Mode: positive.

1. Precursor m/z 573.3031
70.065 (I=52) (C4H8N+)
72.081 (I=9) (C4H10N+)
86.096 (I=6) (C5H12N+)
130.065 (I=9) (C9H8N+)
158.096 (I=7) (C11H12N+)
159.091 (I=4) (C10H11N2+)
169.097 (I=5) (C8H13N2O2+)
169.134 (I=100) (C9H17N2O+)
170.137 (I=5)
197.128 (I=84) (C10H17N2O2+)
198.132 (I=4)
201.124 (I=7) (C9H17N2O3+)
213.102 (I=4) (C13H13N2O+)
219.134 (I=11) (C9H19N2O4+)
230.129 (I=10) (C13H16N3O+)
241.097 (I=5) (C14H13N2O2+)
258.124 (I=13) (C14H16N3O2+)
298.176 (I=10) (C14H24N3O4+)
316.187 (I=22) (C14H26N3O5+)
What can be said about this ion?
Ion C28H41N6O7+, likely [M+H]+ of C28H40N6O7; structure open. Likely class: Polypeptides. Elutes at 188 s.
Chance of each structure for C28H40N6O7 [M+H]+: 0.15 CC(NC(=O)C(N)Cc1c[nH]c2ccccc12)C(=O)N1CCCC1C(=O)NC(C(=O)NC(C(=O)O)C(C)O)C(C)C (in silico); 0.85 none of these

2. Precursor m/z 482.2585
70.065 (I=5) (C4H8N+)
86.097 (I=2) (C5H12N+)
222.121 (I=2) (C9H17N3NaO2+)
249.132 (I=3) (C10H18N4NaO2+)
266.148 (I=3) (C11H21N3NaO3+)
293.158 (I=6) (C12H22N4NaO3+ (loss of C8H15NO4))
312.153 (I=2) (C12H23N3NaO5+ (loss of C8H14N2O2))
335.205 (I=13) (C15H28N4NaO3+ (loss of C5H9NO4))
363.199 (I=4) (C16H28N4NaO4+ (loss of C4H9NO3))
379.231 (I=22) (C17H32N4NaO4+ (loss of C3H5NO3))
381.210 (I=10) (C16H30N4NaO5+ (loss of C4H7NO2))
407.226 (I=5) (C18H32N4NaO5+ (loss of C2H5NO2))
425.236 (I=7) (C18H34N4NaO6+ (loss of C2H3NO))
438.232 (I=52) (C18H33N5NaO6+ (loss of C2H4O))
439.235 (I=3)
464.248 (I=3) (C20H35N5NaO6+ (loss of H2O))
482.258 (I=100) (C20H37N5NaO7+ (precursor))
Best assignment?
Ion C20H37N5NaO7+, likely [M+Na]+ of C20H37N5O7; structure open. Likely class: Polypeptides. Elutes at 190 s.

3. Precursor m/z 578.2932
70.065 (I=18) (C4H8N+)
86.096 (I=25) (C5H12N+)
87.055 (I=22) (C3H7N2O+)
115.050 (I=6) (C4H7N2O2+)
120.081 (I=13) (C8H10N+)
132.077 (I=65) (C4H10N3O2+)
184.072 (I=4) (C7H10N3O3+)
209.056 (I=12) (C9H9N2O4+)
215.114 (I=7) (C8H15N4O3+)
223.108 (I=8) (C11H15N2O3+)
225.098 (I=5) (C9H13N4O3+)
226.082 (I=46) (C9H12N3O4+)
233.165 (I=7) (C14H21N2O+)
243.109 (I=100) (C9H15N4O4+)
244.112 (I=4)
263.139 (I=14) (C14H19N2O3+)
293.160 (I=8)
294.143 (I=5)
311.171 (I=4) (C14H23N4O4+)
339.165 (I=6)
356.192 (I=18) (C15H26N5O5+)
Identity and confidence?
Ion C26H40N7O8+, likely [M+H]+ of C26H39N7O8; structure open. Likely class: Polypeptides. Elutes at 188 s.
Chance of each structure for C26H39N7O8 [M+H]+: 0.13 CC(C)CC(NC(=O)C(CCC(N)=O)NC(=O)C(N)CC(N)=O)C(=O)NC(Cc1ccccc1)C(=O)NCC(=O)O (in silico); 0.87 none of these

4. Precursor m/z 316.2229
86.096 (I=85) (C5H12N+)
132.102 (I=5) (C6H14NO2+ (loss of C9H16N2O2))
157.134 (I=100) (C8H17N2O+ (loss of C7H13NO3))
159.092 (I=7) (C10H11N2+ (loss of C5H19NO4))
185.129 (I=12) (C9H17N2O2+ (loss of C6H13NO2))
Best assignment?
Ion C15H30N3O4+, likely [M+H]+ of C15H29N3O4; structure open. Elutes at 194 s.
Chance of each structure for C15H29N3O4 [M+H]+: 0.08 Ala-Ile-Ile, CCC(C)C(NC(=O)C(NC(=O)C(C)N)C(C)CC)C(=O)O; 0.06 Ala-Ile-Leu, CCC(C)C(NC(=O)C(C)N)C(=O)NC(CC(C)C)C(=O)O; 0.05 Ala-Leu-Ile, CCC(C)C(NC(=O)C(CC(C)C)NC(=O)C(C)N)C(=O)O; 0.03 Ala-Leu-Leu, CC(C)CC(NC(=O)C(CC(C)C)NC(=O)C(C)N)C(=O)O; 0.78 none of these

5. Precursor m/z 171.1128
69.070 (I=6) (C5H9+ (loss of C3H6N2O2))
75.055 (I=32) (C2H7N2O+ (loss of C6H8O))
86.096 (I=100) (C5H12N+ (loss of C3H3NO2))
143.118 (I=52) (C7H15N2O+ (loss of CO))
148.977 (I=5)
Which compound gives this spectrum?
Composition C8H15N2O2+; not identified further. Elutes at 194 s.
Chance of each structure: 0.30 Gly-Ile, CCC(C)C(NC(=O)CN)C(=O)O as [M+H-H2O]+; 0.07 CCC(C)C1NC(=O)CNC1=O as [M+H]+; 0.03 Gly-Leu, CC(C)CC(NC(=O)CN)C(=O)O as [M+H-H2O]+; 0.60 none of these

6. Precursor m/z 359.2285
72.081 (I=29) (C4H10N+)
86.096 (I=100) (C5H12N+)
129.102 (I=6) (C6H13N2O+)
132.102 (I=6) (C6H14NO2+)
143.118 (I=31) (C7H15N2O+)
146.118 (I=47) (C7H16NO2+)
155.118 (I=4) (C8H15N2O+)
157.097 (I=11) (C7H13N2O2+)
171.113 (I=8) (C8H15N2O2+ (loss of C8H16N2O3))
183.113 (I=13) (C9H15N2O2+ (loss of C7H16N2O3))
200.139 (I=27) (C9H18N3O2+ (loss of C7H13NO3))
201.123 (I=17) (C9H17N2O3+ (loss of C7H14N2O2))
203.139 (I=22) (C9H19N2O3+ (loss of C7H12N2O2))
214.119 (I=6) (C9H16N3O3+ (loss of C7H15NO2))
228.134 (I=5) (C10H18N3O3+ (loss of C6H13NO2))
229.118 (I=9) (C10H17N2O4+ (loss of C6H14N2O))
247.129 (I=8) (C10H19N2O5+ (loss of C6H12N2))
260.160 (I=5) (C11H22N3O4+ (loss of C5H9NO))
What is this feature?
Ion C16H31N4O5+, likely [M+H]+ of C16H30N4O5; structure open. Likely class: Polypeptides. Elutes at 192 s.

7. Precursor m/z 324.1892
98.021 (I=4) (C2H5NNaO2+)
154.084 (I=22) (C6H13NNaO2+ (loss of C8H14N2O2))
211.105 (I=100) (C8H16N2NaO3+ (loss of C6H11NO))
324.189 (I=89) (C14H27N3NaO4+ (precursor))
What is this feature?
Ion C14H27N3NaO4+, likely [M+Na]+ of C14H27N3O4; structure open. Elutes at 193 s.

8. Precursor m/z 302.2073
70.065 (I=12) (C4H8N+)
86.096 (I=100) (C5H12N+)
132.102 (I=6) (C6H14NO2+ (loss of C8H14N2O2))
143.118 (I=33) (C7H15N2O+ (loss of C7H13NO3))
171.113 (I=5) (C8H15N2O2+ (loss of C6H13NO2))
189.123 (I=13) (C8H17N2O3+ (loss of C6H11NO))
199.181 (I=9) (C11H23N2O+ (loss of C3H5NO3))
What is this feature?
Ion C14H28N3O4+, likely [M+H]+ of C14H27N3O4; structure open. Elutes at 190 s.
Chance of each structure for C14H27N3O4 [M+H]+: 0.13 CC(C)CC(N)C(=O)NCC(=O)NC(CC(C)C)C(=O)O; 0.08 Leu-Gly-Ile, CCC(C)C(NC(=O)CNC(=O)C(N)CC(C)C)C(=O)O; 0.07 Ile-Gly-Leu, CCC(C)C(N)C(=O)NCC(=O)NC(CC(C)C)C(=O)O; 0.05 Ile-Gly-Ile, CCC(C)C(N)C(=O)NCC(=O)NC(C(=O)O)C(C)CC; 0.67 none of these

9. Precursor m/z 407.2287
83.060 (I=9) (C4H7N2+)
84.044 (I=8) (C4H6NO+)
86.096 (I=23) (C5H12N+)
101.071 (I=8) (C4H9N2O+)
120.081 (I=62) (C8H10N+)
129.066 (I=28) (C5H9N2O2+)
166.086 (I=74) (C9H12NO2+)
169.134 (I=10) (C9H17N2O+)
196.144 (I=100) (C10H18N3O+)
197.128 (I=78) (C10H17N2O2+)
214.155 (I=59) (C10H20N3O2+ (loss of C10H11NO3))
224.139 (I=22) (C11H18N3O2+ (loss of C9H13NO3))
242.149 (I=6) (C11H20N3O3+ (loss of C9H11NO2))
389.217 (I=7) (C20H29N4O4+ (loss of H2O))
What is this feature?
Ion C20H31N4O5+, likely [M+H]+ of C20H30N4O5; structure open. Likely class: Polypeptides. Elutes at 197 s.
Chance of each structure for C20H30N4O5 [M+H]+: 0.43 Gln-Leu-Phe, CC(C)CC(NC(=O)C(N)CCC(N)=O)C(=O)NC(Cc1ccccc1)C(=O)O; 0.12 Gln-Ile-Phe, CCC(C)C(NC(=O)C(N)CCC(N)=O)C(=O)NC(Cc1ccccc1)C(=O)O; 0.45 none of these

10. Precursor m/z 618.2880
84.044 (I=34) (C4H6NO+)
86.096 (I=50) (C5H12N+)
101.071 (I=84) (C4H9N2O+)
130.065 (I=44) (C9H8N+)
132.102 (I=47) (C6H14NO2+)
133.061 (I=19) (C4H9N2O3+)
159.092 (I=100) (C10H11N2+)
168.077 (I=14) (C7H10N3O2+)
170.060 (I=43) (C11H8NO+)
186.087 (I=15) (C7H12N3O3+)
189.123 (I=13) (C8H17N2O3+)
202.086 (I=13) (C12H12NO2+)
227.066 (I=9) (C9H11N2O5+)
244.092 (I=31) (C9H14N3O5+)
254.150 (I=9) (C12H20N3O3+)
285.087 (I=51) (C15H13N2O4+)
299.171 (I=59) (C13H23N4O4+)
300.152 (I=10) (C8H22N5O7+)
301.114 (I=13) (C11H17N4O6+)
302.114 (I=31) (C15H16N3O4+)
397.173 (I=9) (C17H25N4O7+)
413.145 (I=9) (C20H21N4O6+)
What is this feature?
Ion C28H40N7O9+, likely [M+H]+ of C28H39N7O9; structure open. Likely class: Polypeptides. Elutes at 189 s.

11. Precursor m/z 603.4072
70.065 (I=6) (C4H8N+)
86.096 (I=18) (C5H12N+)
132.102 (I=14) (C6H14NO2+)
143.118 (I=100) (C7H15N2O+)
171.113 (I=38) (C8H15N2O2+)
Annotation?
Composition C28H55N6O8+; not identified further. Elutes at 194 s.

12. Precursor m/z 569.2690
70.065 (I=17) (C4H8N+)
86.097 (I=7) (C5H12N+)
179.043 (I=20) (C6H8N2NaO3+)
181.074 (I=10) (C10H10N2Na+)
229.155 (I=6) (C11H21N2O3+)
320.100 (I=13) (C16H15N3NaO3+)
337.127 (I=42)
355.137 (I=40)
422.216 (I=100)
450.210 (I=13) (C22H29N5NaO4+ (loss of C4H9NO3))
468.221 (I=38) (C22H31N5NaO5+ (loss of C4H7NO2))
507.269 (I=51) (C25H36N6NaO4+ (loss of CH2O3))
525.245 (I=9)
551.257 (I=13) (C26H36N6NaO6+ (loss of H2O))
569.270 (I=61) (C26H38N6NaO7+ (precursor))
What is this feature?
Ion C26H38N6NaO7+, likely [M+Na]+ of C26H38N6O7; structure open. Likely class: Polypeptides. Elutes at 195 s.
Chance of each structure for C26H38N6O7 [M+Na]+: 0.13 CCC(C)C(NC(=O)C(CCC(N)=O)NC(=O)C(N)Cc1c[nH]c2ccccc12)C(=O)NC(C(=O)O)C(C)O (in silico); 0.05 CC(C)CC(NC(=O)C(CCC(N)=O)NC(=O)C(N)Cc1c[nH]c2ccccc12)C(=O)NC(C(=O)O)C(C)O (in silico); 0.82 none of these

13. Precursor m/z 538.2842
324.189 (I=13) (C14H27N3NaO4+)
349.221 (I=6)
421.206 (I=9) (C18H30N4NaO6+ (loss of C5H11NO2))
439.216 (I=100) (C18H32N4NaO7+ (loss of C5H9NO))
440.219 (I=6)
538.284 (I=25) (C23H41N5NaO8+ (precursor))
What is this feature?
Ion C23H41N5NaO8+, likely [M+Na]+ of C23H41N5O8; structure open. Likely class: Carboxylic acids and derivatives. Elutes at 191 s.

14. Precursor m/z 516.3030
72.081 (I=8) (C4H10N+)
86.096 (I=100) (C5H12N+)
118.086 (I=17) (C5H12NO2+)
173.056 (I=9) (C6H9N2O4+)
199.180 (I=60) (C11H23N2O+)
227.175 (I=17) (C12H23N2O2+)
233.113 (I=10) (C9H17N2O5+)
286.139 (I=12) (C12H20N3O5+)
Which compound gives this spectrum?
Ion C23H42N5O8+, likely [M+H]+ of C23H41N5O8; structure open. Likely class: Polypeptides. Elutes at 190 s.

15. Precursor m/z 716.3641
70.065 (I=18) (C4H8N+)
72.081 (I=16) (C4H10N+)
86.060 (I=6) (C4H8NO+)
86.096 (I=5) (C5H12N+)
155.081 (I=8) (C7H11N2O2+)
171.076 (I=14) (C7H11N2O3+)
247.111 (I=100)
268.129 (I=6) (C12H18N3O4+)
304.132 (I=19)
417.180 (I=33)
Identity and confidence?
Ion C31H54N7O10S+, likely [M+H]+ of C31H53N7O10S; structure open. Likely class: Carboxylic acids and derivatives. Elutes at 188 s.

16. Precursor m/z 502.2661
70.065 (I=28) (C4H8N+)
83.060 (I=9) (C4H7N2+)
86.096 (I=9) (C5H12N+)
229.155 (I=32) (C11H21N2O3+)
246.124 (I=100) (C13H16N3O2+)
247.129 (I=5)
274.118 (I=26) (C14H16N3O3+)
What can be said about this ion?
Composition C25H36N5O6+; not identified further. Elutes at 189 s.

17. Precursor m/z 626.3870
70.065 (I=42) (C4H8N+)
72.081 (I=20) (C4H10N+)
86.096 (I=75) (C5H12N+)
141.102 (I=6) (C7H13N2O+)
157.097 (I=7) (C7H13N2O2+)
169.097 (I=15) (C8H13N2O2+)
169.134 (I=87) (C9H17N2O+)
171.113 (I=6) (C8H15N2O2+)
183.113 (I=7) (C9H15N2O2+)
189.123 (I=14) (C8H17N2O3+)
197.128 (I=100) (C10H17N2O2+)
225.160 (I=10) (C12H21N2O2+)
228.134 (I=5) (C10H18N3O3+)
242.150 (I=10) (C11H20N3O3+)
268.165 (I=10) (C13H22N3O3+)
270.181 (I=42) (C13H24N3O3+)
286.176 (I=86) (C13H24N3O4+)
287.179 (I=5)
296.197 (I=6) (C15H26N3O3+)
313.223 (I=9) (C15H29N4O3+)
324.190 (I=6)
357.213 (I=8) (C16H29N4O5+)
Identity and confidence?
Ion C29H52N7O8+, likely [M+H]+ of C29H51N7O8; structure open. Likely class: Polypeptides. Elutes at 194 s.

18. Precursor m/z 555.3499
70.065 (I=34) (C4H8N+)
72.081 (I=8) (C4H10N+)
86.096 (I=54) (C5H12N+)
157.097 (I=6) (C7H13N2O2+)
169.097 (I=6) (C8H13N2O2+)
171.113 (I=4) (C8H15N2O2+)
183.113 (I=6) (C9H15N2O2+)
215.139 (I=100) (C10H19N2O3+)
225.160 (I=7) (C12H21N2O2+)
242.150 (I=6) (C11H20N3O3+)
270.181 (I=26) (C13H24N3O3+)
286.176 (I=6) (C13H24N3O4+)
313.223 (I=4) (C15H29N4O3+)
Identity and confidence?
Ion C26H47N6O7+, likely [M+H]+ of C26H46N6O7; structure open. Likely class: Polypeptides. Elutes at 198 s.

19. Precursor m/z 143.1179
60.958 (I=4)
69.070 (I=27) (C5H9+ (loss of C2H6N2O))
75.055 (I=40) (C2H7N2O+ (loss of C5H8))
79.018 (I=4)
84.960 (I=8)
86.096 (I=100) (C5H12N+ (loss of C2H3NO))
120.024 (I=12)
143.118 (I=24) (C7H15N2O+ (precursor))
What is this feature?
Composition C7H15N2O+; not identified further. Likely class: Carboxylic acids and derivatives. Possibly formed in the source. Elutes at 193 s.

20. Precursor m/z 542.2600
123.053 (I=6) (C4H8N2NaO+)
286.116 (I=4) (C13H17N3NaO3+)
314.111 (I=7) (C14H17N3NaO4+)
332.121 (I=18) (C14H19N3NaO5+)
411.164 (I=7) (C19H24N4NaO5+ (loss of C6H13NO2))
429.174 (I=100) (C19H26N4NaO6+ (loss of C6H11NO))
430.177 (I=8)
524.248 (I=13) (C25H35N5NaO6+ (loss of H2O))
542.258 (I=47) (C25H37N5NaO7+ (precursor))
Annotation?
Ion C25H37N5NaO7+, likely [M+Na]+ of C25H37N5O7; structure open. Elutes at 187 s.
Chance of each structure for C25H37N5O7 [M+Na]+: 0.07 CCC(C)C(NC(=O)C1CCCN1C(=O)C(Cc1ccc(O)cc1)NC(=O)C(N)CCC(N)=O)C(=O)O (in silico); 0.03 CC(C)CC(NC(=O)C1CCCN1C(=O)C(Cc1ccc(O)cc1)NC(=O)C(N)CCC(N)=O)C(=O)O (in silico); 0.90 none of these

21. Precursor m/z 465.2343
70.065 (I=5) (C4H8N+)
84.044 (I=11) (C4H6NO+)
86.096 (I=31) (C5H12N+)
102.055 (I=48) (C4H8NO2+)
120.081 (I=100) (C8H10N+)
132.102 (I=24) (C6H14NO2+)
141.066 (I=6) (C6H9N2O2+)
159.077 (I=18) (C6H11N2O3+)
177.102 (I=30) (C10H13N2O+)
187.071 (I=43) (C7H11N2O4+)
197.128 (I=41) (C10H17N2O2+)
205.097 (I=74) (C11H13N2O2+)
243.134 (I=38) (C11H19N2O4+)
300.155 (I=5) (C13H22N3O5+ (loss of C9H11NO2))
334.140 (I=9) (C16H20N3O5+ (loss of C6H13NO2))
Which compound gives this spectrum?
Ion C22H33N4O7+, likely [M+H]+ of C22H32N4O7; structure open. Likely class: Polypeptides. Elutes at 193 s.
Chance of each structure for C22H32N4O7 [M+H]+: 0.07 CC(C)CC(NC(=O)C(CCC(=O)O)NC(=O)CNC(=O)C(N)Cc1ccccc1)C(=O)O (in silico); 0.03 CCC(C)C(NC(=O)C(CCC(=O)O)NC(=O)CNC(=O)C(N)Cc1ccccc1)C(=O)O (in silico); 0.90 none of these

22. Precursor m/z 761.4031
86.096 (I=100) (C5H12N+)
143.118 (I=10) (C7H15N2O+)
171.113 (I=9) (C8H15N2O2+)
175.071 (I=6) (C6H11N2O4+)
193.082 (I=6) (C6H13N2O5+)
199.180 (I=33) (C11H23N2O+)
200.139 (I=13) (C9H18N3O2+)
203.066 (I=14) (C7H11N2O5+)
227.175 (I=16) (C12H23N2O2+)
228.134 (I=39) (C10H18N3O3+)
229.118 (I=11) (C10H17N2O4+)
267.243 (I=6) (C16H31N2O+)
272.087 (I=7) (C10H14N3O6+)
284.197 (I=5) (C14H26N3O3+)
286.140 (I=6) (C12H20N3O5+)
290.098 (I=8) (C10H16N3O7+)
295.238 (I=5) (C17H31N2O2+)
296.197 (I=5) (C15H26N3O3+)
313.223 (I=23) (C15H29N4O3+)
341.218 (I=21)
343.161 (I=17) (C14H23N4O6+)
426.307 (I=6)
Best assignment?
Ion C32H57N8O13+, likely [M+H]+ of C32H56N8O13; structure open. Likely class: Polypeptides. Elutes at 188 s.

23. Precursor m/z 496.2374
191.117 (I=4) (C11H15N2O+)
278.184 (I=8) (C13H25N3NaO2+)
324.189 (I=6)
381.210 (I=100) (C16H30N4NaO5+ (loss of C4H5NO3))
382.213 (I=8)
393.210 (I=11) (C17H30N4NaO5+ (loss of C3H5NO3))
496.237 (I=47) (C20H35N5NaO8+ (precursor))
Annotation?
Ion C20H35N5NaO8+, likely [M+Na]+ of C20H35N5O8; structure open. Likely class: Polypeptides. Elutes at 190 s.

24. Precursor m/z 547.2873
86.096 (I=11) (C5H12N+)
120.066 (I=9) (C4H10NO3+)
130.065 (I=7) (C9H8N+)
132.081 (I=4) (C9H10N+)
159.092 (I=100) (C10H11N2+)
170.060 (I=42) (C11H8NO+)
181.061 (I=7) (C8H9N2O3+)
187.087 (I=15) (C11H11N2O+)
204.113 (I=40) (C11H14N3O+)
214.155 (I=5) (C10H20N3O2+)
215.118 (I=8) (C13H15N2O+)
225.102 (I=4) (C14H13N2O+)
287.150 (I=6)
298.118 (I=43) (C16H16N3O3+)
315.145 (I=28)
343.197 (I=4) (C15H27N4O5+)
Annotation?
Ion C26H39N6O7+, likely [M+H]+ of C26H38N6O7; structure open. Likely class: Polypeptides. Elutes at 194 s.

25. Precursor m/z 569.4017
70.065 (I=60) (C4H8N+)
72.081 (I=11) (C4H10N+)
84.081 (I=6) (C5H10N+)
86.060 (I=13) (C4H8NO+)
86.096 (I=17) (C5H12N+)
127.087 (I=8) (C6H11N2O+)
129.102 (I=41) (C6H13N2O+)
155.081 (I=9) (C7H11N2O2+)
171.076 (I=33) (C7H11N2O3+)
183.149 (I=6) (C10H19N2O+)
229.155 (I=100) (C11H21N2O3+)
230.158 (I=6)
242.186 (I=37) (C12H24N3O2+)
256.166 (I=46) (C12H22N3O3+)
268.129 (I=6) (C12H18N3O4+)
302.171 (I=23) (C13H24N3O5+)
303.174 (I=6)
323.244 (I=9) (C17H31N4O2+)
328.222 (I=11) (C16H30N3O4+)
341.254 (I=42) (C17H33N4O3+)
399.224 (I=36) (C18H31N4O6+ (loss of C10H22N2))
400.226 (I=6)
Identity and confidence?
Ion C28H53N6O6+, likely [M+H]+ of C28H52N6O6; structure open. Elutes at 192 s.

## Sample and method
Source given for the study: Mammalia
Acquired on: Q Exactive
Material: in vitro digested food
Method: LC-MS/MS, Q Exactive, DDA
Extract: 50% methanol
Data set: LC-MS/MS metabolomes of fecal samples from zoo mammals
